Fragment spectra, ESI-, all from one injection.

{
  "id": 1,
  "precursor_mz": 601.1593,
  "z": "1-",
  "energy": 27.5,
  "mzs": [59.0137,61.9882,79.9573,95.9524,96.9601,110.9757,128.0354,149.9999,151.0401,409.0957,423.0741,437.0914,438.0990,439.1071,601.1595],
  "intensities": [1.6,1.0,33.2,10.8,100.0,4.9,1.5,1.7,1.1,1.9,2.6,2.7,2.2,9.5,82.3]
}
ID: Ion C26H33O14S-, likely [M-H]- of C26H34O14S; structure open.
Fragment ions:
601.1595 C26H33O14S- (precursor)
439.1071 C20H23O9S-
110.9757 CH3O4S-
96.9601 HO4S-
Ranked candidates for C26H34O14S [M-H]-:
COc1cc(C2OCC(Cc3ccc(OC4OC(CO)C(O)C(O)C4O)c(OC)c3)C2COS(=O)(=O)O)ccc1O (in silico) 0.10
COc1cc(C2Oc3c(OC)cc(CCCOS(=O)(=O)O)cc3C2CO)ccc1OC1OC(CO)C(O)C(O)C1O (in silico) 0.04
other 0.86

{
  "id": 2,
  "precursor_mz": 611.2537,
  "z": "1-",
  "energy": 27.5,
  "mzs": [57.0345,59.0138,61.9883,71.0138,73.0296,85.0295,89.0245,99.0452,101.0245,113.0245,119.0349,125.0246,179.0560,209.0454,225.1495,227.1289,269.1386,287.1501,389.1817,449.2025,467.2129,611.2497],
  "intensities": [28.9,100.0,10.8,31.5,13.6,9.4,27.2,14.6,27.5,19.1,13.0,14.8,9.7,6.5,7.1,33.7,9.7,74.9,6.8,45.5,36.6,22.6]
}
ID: Composition C26H43O16-; not identified further.
Fragment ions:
611.2497 C26H43O16- (precursor)
467.2129 C20H35O12-
449.2025 C20H33O11-
389.1817 C18H29O9-
287.1501 C14H23O6-
227.1289 C12H19O4-
225.1495 C13H21O3-
209.0454 C10H9O5-
179.0560 C6H11O6-
125.0246 C6H5O3-
119.0349 C4H7O4-
113.0245 C5H5O3-
101.0245 C4H5O3-
99.0452 C5H7O2-
89.0245 C3H5O3-
85.0295 C4H5O2-
73.0296 C3H5O2-
71.0138 C3H3O2-
59.0138 C2H3O2-
57.0345 C3H5O-

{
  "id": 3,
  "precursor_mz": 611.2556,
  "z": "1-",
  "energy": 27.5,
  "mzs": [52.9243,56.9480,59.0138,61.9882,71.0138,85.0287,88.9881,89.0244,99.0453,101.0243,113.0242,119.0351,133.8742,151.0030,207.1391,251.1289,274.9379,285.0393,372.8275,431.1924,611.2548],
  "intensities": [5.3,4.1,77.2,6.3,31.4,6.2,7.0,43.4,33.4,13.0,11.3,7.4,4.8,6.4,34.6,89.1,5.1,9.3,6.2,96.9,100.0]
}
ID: Ion C26H43O16-, likely [M-H]- of C26H44O16; structure open.
Fragment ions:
611.2548 C26H43O16- (precursor)
431.1924 C20H31O10-
251.1289 C14H19O4-
207.1391 C13H19O2-
119.0351 C4H7O4-
113.0242 C5H5O3-
101.0243 C4H5O3-
99.0453 C5H7O2-
89.0244 C3H5O3-
88.9881 C2HO4-
85.0287 C4H5O2-
71.0138 C3H3O2-
59.0138 C2H3O2-

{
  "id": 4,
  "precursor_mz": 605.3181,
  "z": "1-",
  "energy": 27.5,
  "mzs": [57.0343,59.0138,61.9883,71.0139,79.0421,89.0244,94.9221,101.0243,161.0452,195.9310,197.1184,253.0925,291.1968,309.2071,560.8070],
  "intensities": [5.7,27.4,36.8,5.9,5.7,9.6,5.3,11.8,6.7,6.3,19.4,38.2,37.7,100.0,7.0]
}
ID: Composition C29H49O13-; not identified further.
Fragment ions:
309.2071 C18H29O4-
291.1968 C18H27O3-
253.0925 C9H17O8-
197.1184 C11H17O3-
161.0452 C6H9O5-
101.0243 C4H5O3-
89.0244 C3H5O3-
71.0139 C3H3O2-
59.0138 C2H3O2-
57.0343 C3H5O-

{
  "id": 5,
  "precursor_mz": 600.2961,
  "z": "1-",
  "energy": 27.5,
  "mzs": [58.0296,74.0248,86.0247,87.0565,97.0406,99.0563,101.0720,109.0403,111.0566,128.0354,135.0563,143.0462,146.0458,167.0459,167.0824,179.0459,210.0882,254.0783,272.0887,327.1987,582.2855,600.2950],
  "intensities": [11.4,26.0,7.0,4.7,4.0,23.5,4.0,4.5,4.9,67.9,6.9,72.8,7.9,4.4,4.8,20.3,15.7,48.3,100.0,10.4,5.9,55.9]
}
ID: Ion C28H46N3O9S-, likely [M-H]- of C28H47N3O9S; structure open. Class: Carboxylic acids and derivatives.
Fragment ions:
600.2950 C28H46N3O9S- (precursor)
582.2855 C28H44N3O8S- (H2O lost)
272.0887 C10H14N3O6-
254.0783 C10H12N3O5-
210.0882 C9H12N3O3-
179.0459 C8H7N2O3-
167.0824 C8H11N2O2-
167.0459 C7H7N2O3-
146.0458 C5H8NO4-
143.0462 C5H7N2O3-
135.0563 C7H7N2O-
128.0354 C5H6NO3-
111.0566 C5H7N2O-
109.0403 C5H5N2O-
101.0720 C4H9N2O-
99.0563 C4H7N2O-
97.0406 C4H5N2O-
87.0565 C3H7N2O-
86.0247 C3H4NO2-
74.0248 C2H4NO2-
58.0296 C2H4NO-

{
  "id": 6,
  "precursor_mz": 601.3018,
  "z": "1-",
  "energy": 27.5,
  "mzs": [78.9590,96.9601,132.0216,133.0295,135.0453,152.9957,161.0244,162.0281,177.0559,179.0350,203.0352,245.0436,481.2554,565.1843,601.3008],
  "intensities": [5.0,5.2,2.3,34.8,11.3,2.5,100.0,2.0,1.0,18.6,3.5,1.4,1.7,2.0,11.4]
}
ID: Ion C33H45O10-, likely [M-H]- of C33H46O10; structure open.
Fragment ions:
601.3008 C33H45O10- (precursor)
179.0350 C9H7O4-
161.0244 C9H5O3-
135.0453 C8H7O2-
133.0295 C8H5O2-

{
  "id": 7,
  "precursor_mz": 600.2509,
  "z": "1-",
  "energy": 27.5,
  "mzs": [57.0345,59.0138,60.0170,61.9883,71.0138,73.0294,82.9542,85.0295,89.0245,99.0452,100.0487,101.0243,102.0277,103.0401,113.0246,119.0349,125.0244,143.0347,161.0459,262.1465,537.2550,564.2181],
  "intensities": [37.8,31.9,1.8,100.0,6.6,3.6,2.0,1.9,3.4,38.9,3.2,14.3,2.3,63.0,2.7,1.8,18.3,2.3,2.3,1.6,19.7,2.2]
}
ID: Ion formula probably C24H42NO16-.
Fragment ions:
125.0244 C6H5O3-
103.0401 C4H7O3-
101.0243 C4H5O3-
99.0452 C5H7O2-
71.0138 C3H3O2-
59.0138 C2H3O2-
57.0345 C3H5O-

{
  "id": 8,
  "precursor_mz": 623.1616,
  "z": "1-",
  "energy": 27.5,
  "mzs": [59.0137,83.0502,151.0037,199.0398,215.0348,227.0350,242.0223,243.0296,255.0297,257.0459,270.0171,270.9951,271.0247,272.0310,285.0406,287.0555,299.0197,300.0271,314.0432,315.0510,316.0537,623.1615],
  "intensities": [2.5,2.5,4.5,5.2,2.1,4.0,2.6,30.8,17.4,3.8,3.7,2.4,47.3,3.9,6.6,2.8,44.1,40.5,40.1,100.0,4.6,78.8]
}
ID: [M-H]- of isorhamnetin-3-O-rutinoside (C28H32O16); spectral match. o1c(-c2ccc(O)c(OC)c2)c(OC2OC(COC3OC(C)C(O)C(O)C3O)C(O)C(O)C2O)c(=O)c2c(O)cc(O)cc12 The isomer COc1cc(-c2oc3cc(O)cc(O)c3c(=O)c2OCC2OC(OC3OC(C)C(O)C(O)C3O)C(O)C(O)C2O)ccc1O fits about as well. (Flavonoids).
Fragment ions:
623.1615 C28H31O16- (precursor)
315.0510 C16H11O7-
314.0432 C16H10O7-•
300.0271 C15H8O7-•
285.0406 C15H9O6-
257.0459 C14H9O5-
243.0296 C13H7O5-
227.0350 C13H7O4-
215.0348 C12H7O4-
199.0398 C12H7O3-

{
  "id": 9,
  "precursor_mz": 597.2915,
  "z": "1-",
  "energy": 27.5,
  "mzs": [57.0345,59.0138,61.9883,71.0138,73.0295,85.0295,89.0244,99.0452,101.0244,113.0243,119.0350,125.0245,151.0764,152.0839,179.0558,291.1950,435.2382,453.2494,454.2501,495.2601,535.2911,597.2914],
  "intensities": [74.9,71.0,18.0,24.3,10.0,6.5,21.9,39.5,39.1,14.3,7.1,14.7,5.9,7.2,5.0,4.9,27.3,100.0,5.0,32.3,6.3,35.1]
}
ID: Composition C30H45O12-; not identified further.
Fragment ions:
597.2914 C30H45O12- (precursor)
535.2911 C29H43O9- (CH2O3 lost)
495.2601 C26H39O9-
453.2494 C24H37O8-
435.2382 C24H35O7-
179.0558 C6H11O6-
151.0764 C9H11O2-
125.0245 C6H5O3-
119.0350 C4H7O4-
113.0243 C5H5O3-
101.0244 C4H5O3-
99.0452 C5H7O2-
89.0244 C3H5O3-
85.0295 C4H5O2-
73.0295 C3H5O2-
71.0138 C3H3O2-
59.0138 C2H3O2-
57.0345 C3H5O-

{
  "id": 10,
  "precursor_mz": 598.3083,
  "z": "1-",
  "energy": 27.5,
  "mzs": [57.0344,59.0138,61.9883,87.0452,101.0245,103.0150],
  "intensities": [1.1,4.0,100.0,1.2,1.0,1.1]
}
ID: Level 4: C26H48NO14-.
Fragment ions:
59.0138 C2H3O2-

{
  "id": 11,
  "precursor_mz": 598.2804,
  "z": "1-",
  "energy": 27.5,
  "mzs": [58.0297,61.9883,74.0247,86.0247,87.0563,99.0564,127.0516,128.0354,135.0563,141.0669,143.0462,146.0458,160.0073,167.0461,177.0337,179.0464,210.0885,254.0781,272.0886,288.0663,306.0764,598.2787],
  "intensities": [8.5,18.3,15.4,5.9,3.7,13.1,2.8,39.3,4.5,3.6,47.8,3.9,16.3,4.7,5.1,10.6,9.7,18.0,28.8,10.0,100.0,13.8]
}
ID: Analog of 14,15-LTC4 (LMFA03020031) (CCCCCC(O)C(C=CC=CC=CCC=CCCCC(=O)O)SCC(N=C(O)CCC(N)C(=O)O)C(O)=NCC(=O)O); mass difference -26.0157, -C2H2. So [M-H]- of C28H45N3O9S. Likely change: C2H2 fewer. The scaffold is a hypothesis.
Fragment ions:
598.2787 C28H44N3O9S- (precursor)
306.0764 C10H16N3O6S-
272.0886 C10H14N3O6-
254.0781 C10H12N3O5-
210.0885 C9H12N3O3-
179.0464 C8H7N2O3-
177.0337 C5H9N2O3S-
167.0461 C7H7N2O3-
160.0073 C5H6NO3S-
146.0458 C5H8NO4-
143.0462 C5H7N2O3-
141.0669 C6H9N2O2-
135.0563 C7H7N2O-
128.0354 C5H6NO3-
127.0516 C5H7N2O2-
99.0564 C4H7N2O-
87.0563 C3H7N2O-
86.0247 C3H4NO2-
74.0247 C2H4NO2-
58.0297 C2H4NO-

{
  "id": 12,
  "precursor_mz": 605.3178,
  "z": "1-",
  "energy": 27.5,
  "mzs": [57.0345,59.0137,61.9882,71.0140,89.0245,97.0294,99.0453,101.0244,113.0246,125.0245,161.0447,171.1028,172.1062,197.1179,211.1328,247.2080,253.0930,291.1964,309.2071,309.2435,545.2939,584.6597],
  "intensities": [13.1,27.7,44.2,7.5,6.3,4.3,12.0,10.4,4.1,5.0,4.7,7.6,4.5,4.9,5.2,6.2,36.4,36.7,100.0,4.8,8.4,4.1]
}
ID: Composition C29H49O13-; not identified further.
Fragment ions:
309.2435 C19H33O3-
309.2071 C18H29O4-
291.1964 C18H27O3-
253.0930 C9H17O8-
247.2080 C17H27O-
197.1179 C11H17O3-
171.1028 C9H15O3-
125.0245 C6H5O3-
113.0246 C5H5O3-
101.0244 C4H5O3-
99.0453 C5H7O2-
97.0294 C5H5O2-
89.0245 C3H5O3-
71.0140 C3H3O2-
59.0137 C2H3O2-
57.0345 C3H5O-

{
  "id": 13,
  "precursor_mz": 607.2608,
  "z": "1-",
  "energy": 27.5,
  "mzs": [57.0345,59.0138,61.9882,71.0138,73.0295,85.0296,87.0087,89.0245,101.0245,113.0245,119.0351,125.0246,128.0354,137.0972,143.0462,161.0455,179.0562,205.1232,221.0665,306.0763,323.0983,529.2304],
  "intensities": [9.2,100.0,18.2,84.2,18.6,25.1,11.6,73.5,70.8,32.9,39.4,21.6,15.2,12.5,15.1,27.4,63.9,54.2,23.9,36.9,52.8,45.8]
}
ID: Composition C27H43O15-; not identified further.
Fragment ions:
529.2304 C25H37O12- (C2H6O3 lost)
323.0983 C12H19O10-
221.0665 C8H13O7-
205.1232 C13H17O2-
179.0562 C6H11O6-
161.0455 C6H9O5-
137.0972 C9H13O-
125.0246 C6H5O3-
119.0351 C4H7O4-
113.0245 C5H5O3-
101.0245 C4H5O3-
89.0245 C3H5O3-
87.0087 C3H3O3-
85.0296 C4H5O2-
73.0295 C3H5O2-
71.0138 C3H3O2-
59.0138 C2H3O2-
57.0345 C3H5O-

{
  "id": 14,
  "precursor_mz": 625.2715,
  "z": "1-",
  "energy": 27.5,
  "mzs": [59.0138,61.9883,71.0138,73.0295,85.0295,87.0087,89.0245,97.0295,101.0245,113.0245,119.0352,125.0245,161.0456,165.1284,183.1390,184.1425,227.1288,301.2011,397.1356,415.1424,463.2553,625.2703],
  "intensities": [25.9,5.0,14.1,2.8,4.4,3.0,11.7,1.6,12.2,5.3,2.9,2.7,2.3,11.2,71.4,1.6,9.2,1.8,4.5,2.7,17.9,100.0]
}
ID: Composition C27H45O16-; not identified further.
Fragment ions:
625.2703 C27H45O16- (precursor)
463.2553 C22H39O10-
397.1356 C15H25O12-
227.1288 C12H19O4-
183.1390 C11H19O2-
165.1284 C11H17O-
119.0352 C4H7O4-
113.0245 C5H5O3-
101.0245 C4H5O3-
89.0245 C3H5O3-
87.0087 C3H3O3-
85.0295 C4H5O2-
71.0138 C3H3O2-
59.0138 C2H3O2-

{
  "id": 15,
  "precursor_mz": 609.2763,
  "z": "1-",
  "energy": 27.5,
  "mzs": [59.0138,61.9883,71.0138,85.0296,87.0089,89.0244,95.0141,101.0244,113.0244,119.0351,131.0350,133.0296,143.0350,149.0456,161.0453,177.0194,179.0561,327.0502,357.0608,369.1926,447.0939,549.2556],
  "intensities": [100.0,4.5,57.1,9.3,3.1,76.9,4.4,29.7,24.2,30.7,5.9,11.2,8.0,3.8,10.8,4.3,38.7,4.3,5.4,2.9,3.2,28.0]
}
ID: Composition C27H45O15-; not identified further.
Fragment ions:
549.2556 C25H41O13- (C2H4O2 lost)
179.0561 C6H11O6-
177.0194 C9H5O4-
161.0453 C6H9O5-
143.0350 C6H7O4-
133.0296 C8H5O2-
131.0350 C5H7O4-
119.0351 C4H7O4-
113.0244 C5H5O3-
101.0244 C4H5O3-
95.0141 C5H3O2-
89.0244 C3H5O3-
85.0296 C4H5O2-
71.0138 C3H3O2-
59.0138 C2H3O2-

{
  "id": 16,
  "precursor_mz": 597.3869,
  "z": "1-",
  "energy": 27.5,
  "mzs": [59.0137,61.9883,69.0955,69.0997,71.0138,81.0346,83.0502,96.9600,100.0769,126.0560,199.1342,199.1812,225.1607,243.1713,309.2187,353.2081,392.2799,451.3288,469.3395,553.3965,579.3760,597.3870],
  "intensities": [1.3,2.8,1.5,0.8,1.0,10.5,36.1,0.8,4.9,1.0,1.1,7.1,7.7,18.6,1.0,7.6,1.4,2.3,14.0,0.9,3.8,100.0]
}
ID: Composition C30H53N4O8-; not identified further. Class: Fatty Acyls.
Fragment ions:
597.3870 C30H53N4O8- (precursor)
579.3760 C30H51N4O7- (H2O lost)
469.3395 C24H45N4O5-
353.2081 C18H29N2O5-
243.1713 C12H23N2O3-
225.1607 C12H21N2O2-
199.1812 C11H23N2O-
100.0769 C5H10NO-
83.0502 C5H7O-
81.0346 C5H5O-

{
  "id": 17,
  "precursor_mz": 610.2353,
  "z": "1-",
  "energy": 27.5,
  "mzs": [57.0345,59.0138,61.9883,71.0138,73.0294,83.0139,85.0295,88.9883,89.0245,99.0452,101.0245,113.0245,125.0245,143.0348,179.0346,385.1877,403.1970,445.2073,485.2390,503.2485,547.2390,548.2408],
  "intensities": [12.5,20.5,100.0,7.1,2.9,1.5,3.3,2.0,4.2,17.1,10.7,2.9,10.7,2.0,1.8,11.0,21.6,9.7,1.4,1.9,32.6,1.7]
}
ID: The ion is best explained as C25H40NO16-.
Fragment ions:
445.2073 C21H33O10-
403.1970 C19H31O9-
385.1877 C19H29O8-
125.0245 C6H5O3-
101.0245 C4H5O3-
99.0452 C5H7O2-
89.0245 C3H5O3-
71.0138 C3H3O2-
59.0138 C2H3O2-
57.0345 C3H5O-

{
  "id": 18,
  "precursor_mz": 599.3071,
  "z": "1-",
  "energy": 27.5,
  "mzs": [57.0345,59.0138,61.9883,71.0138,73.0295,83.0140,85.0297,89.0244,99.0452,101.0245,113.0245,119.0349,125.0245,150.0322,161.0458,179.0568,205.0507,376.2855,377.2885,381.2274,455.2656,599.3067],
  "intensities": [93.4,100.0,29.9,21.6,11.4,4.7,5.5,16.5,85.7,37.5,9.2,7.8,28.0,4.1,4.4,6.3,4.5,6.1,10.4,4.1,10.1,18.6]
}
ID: Composition C30H47O12-; not identified further.
Fragment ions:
599.3067 C30H47O12- (precursor)
455.2656 C24H39O8-
205.0507 C11H9O4-
179.0568 C6H11O6-
161.0458 C6H9O5-
125.0245 C6H5O3-
119.0349 C4H7O4-
113.0245 C5H5O3-
101.0245 C4H5O3-
99.0452 C5H7O2-
89.0244 C3H5O3-
85.0297 C4H5O2-
83.0140 C4H3O2-
73.0295 C3H5O2-
71.0138 C3H3O2-
59.0138 C2H3O2-
57.0345 C3H5O-

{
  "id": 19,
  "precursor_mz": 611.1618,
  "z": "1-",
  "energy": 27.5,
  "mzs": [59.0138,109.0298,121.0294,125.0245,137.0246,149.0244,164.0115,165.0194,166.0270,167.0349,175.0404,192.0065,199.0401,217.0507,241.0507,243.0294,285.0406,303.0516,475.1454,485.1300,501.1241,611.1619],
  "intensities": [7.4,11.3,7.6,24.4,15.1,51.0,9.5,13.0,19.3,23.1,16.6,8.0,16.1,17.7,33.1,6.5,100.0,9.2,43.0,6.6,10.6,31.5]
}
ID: Ion C27H31O16-, likely [M-H]- of C27H32O16; structure open.
Fragment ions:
611.1619 C27H31O16- (precursor)
501.1241 C21H25O14-
485.1300 C21H25O13-
475.1454 C20H27O13-
303.0516 C15H11O7-
285.0406 C15H9O6-
243.0294 C13H7O5-
241.0507 C14H9O4-
217.0507 C12H9O4-
199.0401 C12H7O3-
175.0404 C10H7O3-
167.0349 C8H7O4-
166.0270 C8H6O4-•
165.0194 C8H5O4-
149.0244 C8H5O3-
137.0246 C7H5O3-
125.0245 C6H5O3-
121.0294 C7H5O2-
109.0298 C6H5O2-
59.0138 C2H3O2-

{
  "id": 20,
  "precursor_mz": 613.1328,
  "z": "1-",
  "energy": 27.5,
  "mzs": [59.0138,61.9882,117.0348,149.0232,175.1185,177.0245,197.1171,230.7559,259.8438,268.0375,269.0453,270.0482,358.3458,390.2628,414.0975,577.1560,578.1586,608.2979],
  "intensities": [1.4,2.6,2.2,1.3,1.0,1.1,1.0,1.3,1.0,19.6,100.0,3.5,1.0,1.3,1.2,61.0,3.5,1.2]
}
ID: [M+Cl]- of C27H30O14: Rhoifolin, CC1OC(OC2C(Oc3cc(O)c4c(=O)cc(-c5ccc(O)cc5)oc4c3)OC(CO)C(O)C2O)C(O)C(O)C1O, or an isomer much like it. Class: Flavonoids.
Fragment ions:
577.1560 C27H29O14- (HCl lost)
269.0453 C15H9O5-
268.0375 C15H8O5-•
Ranked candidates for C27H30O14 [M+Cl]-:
Rhoifolin, CC1OC(OC2C(Oc3cc(O)c4c(=O)cc(-c5ccc(O)cc5)oc4c3)OC(CO)C(O)C2O)C(O)C(O)C1O 0.48
Isorhoifolin, CC1OC(OCC2OC(Oc3cc(O)c4c(=O)cc(-c5ccc(O)cc5)oc4c3)C(O)C(O)C2O)C(O)C(O)C1O 0.18
CC1OC(Oc2ccc(-c3cc(=O)c4c(O)cc(OC5OC(CO)C(O)C(O)C5O)cc4o3)cc2)C(O)C(O)C1O 0.07
other 0.27

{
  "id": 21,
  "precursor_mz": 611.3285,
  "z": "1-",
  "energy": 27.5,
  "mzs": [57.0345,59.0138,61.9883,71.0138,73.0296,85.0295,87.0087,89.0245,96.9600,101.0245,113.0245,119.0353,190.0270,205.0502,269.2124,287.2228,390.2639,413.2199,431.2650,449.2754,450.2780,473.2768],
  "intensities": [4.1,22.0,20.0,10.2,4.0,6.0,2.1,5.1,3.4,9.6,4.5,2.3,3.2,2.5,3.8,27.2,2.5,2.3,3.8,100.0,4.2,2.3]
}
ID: Composition C28H51O14-; not identified further.
Fragment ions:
449.2754 C22H41O9-
287.2228 C16H31O4-
113.0245 C5H5O3-
101.0245 C4H5O3-
89.0245 C3H5O3-
85.0295 C4H5O2-
73.0296 C3H5O2-
71.0138 C3H3O2-
59.0138 C2H3O2-
57.0345 C3H5O-

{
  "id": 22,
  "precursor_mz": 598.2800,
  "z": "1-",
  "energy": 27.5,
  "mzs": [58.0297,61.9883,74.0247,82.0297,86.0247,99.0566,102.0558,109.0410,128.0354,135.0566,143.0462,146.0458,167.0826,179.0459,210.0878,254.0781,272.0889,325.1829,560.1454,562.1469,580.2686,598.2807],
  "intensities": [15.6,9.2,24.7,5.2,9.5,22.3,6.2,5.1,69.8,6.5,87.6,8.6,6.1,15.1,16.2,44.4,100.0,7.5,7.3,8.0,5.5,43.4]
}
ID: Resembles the [M-H]- spectrum of 14,15-LTC4 (LMFA03020031) (CCCCCC(O)C(C=CC=CC=CCC=CCCCC(=O)O)SCC(N=C(O)CCC(N)C(=O)O)C(O)=NCC(=O)O, m/z 624.2960); the precursor differs by -C2H2. So [M-H]- of C28H45N3O9S. Most simply C2H2 fewer, position undetermined. Treat the relationship as a lead only.
Fragment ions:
598.2807 C28H44N3O9S- (precursor)
580.2686 C28H42N3O8S- (H2O lost)
272.0889 C10H14N3O6-
254.0781 C10H12N3O5-
210.0878 C9H12N3O3-
179.0459 C8H7N2O3-
167.0826 C8H11N2O2-
146.0458 C5H8NO4-
143.0462 C5H7N2O3-
135.0566 C7H7N2O-
128.0354 C5H6NO3-
109.0410 C5H5N2O-
102.0558 C4H8NO2-
99.0566 C4H7N2O-
86.0247 C3H4NO2-
74.0247 C2H4NO2-
58.0297 C2H4NO-

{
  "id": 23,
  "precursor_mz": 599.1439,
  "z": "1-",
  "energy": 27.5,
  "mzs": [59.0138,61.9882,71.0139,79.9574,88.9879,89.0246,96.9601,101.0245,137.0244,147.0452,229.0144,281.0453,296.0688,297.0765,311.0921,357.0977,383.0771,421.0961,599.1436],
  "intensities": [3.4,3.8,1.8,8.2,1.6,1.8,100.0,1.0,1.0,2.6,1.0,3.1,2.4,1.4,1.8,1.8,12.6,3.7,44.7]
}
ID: Ion C26H31O14S-, likely [M-H]- of C26H32O14S; structure open.
Fragment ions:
599.1436 C26H31O14S- (precursor)
383.0771 C20H15O8-
96.9601 HO4S-

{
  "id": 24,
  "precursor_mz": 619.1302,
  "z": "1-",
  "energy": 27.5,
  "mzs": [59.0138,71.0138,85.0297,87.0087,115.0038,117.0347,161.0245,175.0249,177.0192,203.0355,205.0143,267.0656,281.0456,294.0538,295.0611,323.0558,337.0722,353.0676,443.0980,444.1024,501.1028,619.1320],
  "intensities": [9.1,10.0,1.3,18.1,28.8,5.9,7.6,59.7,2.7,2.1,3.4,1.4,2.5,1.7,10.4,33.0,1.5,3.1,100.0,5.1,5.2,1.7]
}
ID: Ion formula probably C28H27O16-.
Fragment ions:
619.1320 C28H27O16- (precursor)
501.1028 C24H21O12-
443.0980 C22H19O10-
323.0558 C18H11O6-
295.0611 C17H11O5-
175.0249 C6H7O6-
161.0245 C9H5O3-
117.0347 C8H5O-
115.0038 C4H3O4-
87.0087 C3H3O3-
71.0138 C3H3O2-
59.0138 C2H3O2-

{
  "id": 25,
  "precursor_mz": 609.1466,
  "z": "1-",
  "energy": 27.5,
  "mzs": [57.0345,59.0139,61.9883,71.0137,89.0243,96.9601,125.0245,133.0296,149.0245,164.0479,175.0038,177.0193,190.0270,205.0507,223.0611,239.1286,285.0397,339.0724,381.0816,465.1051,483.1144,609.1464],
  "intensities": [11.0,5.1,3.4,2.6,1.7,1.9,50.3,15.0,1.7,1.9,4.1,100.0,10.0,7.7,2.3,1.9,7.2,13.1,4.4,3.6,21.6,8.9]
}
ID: Composition C27H29O16-; not identified further.
Fragment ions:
609.1464 C27H29O16- (precursor)
483.1144 C21H23O13-
339.0724 C15H15O9-
205.0507 C11H9O4-
190.0270 C10H6O4-•
177.0193 C9H5O4-
133.0296 C8H5O2-
125.0245 C6H5O3-
59.0139 C2H3O2-
57.0345 C3H5O-

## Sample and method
Study organism: Pinellia ternata
MS platform: Q Exactive
Dataset: Reference metabolome of Pinellia ternata, several tissues, redundant spectra removed
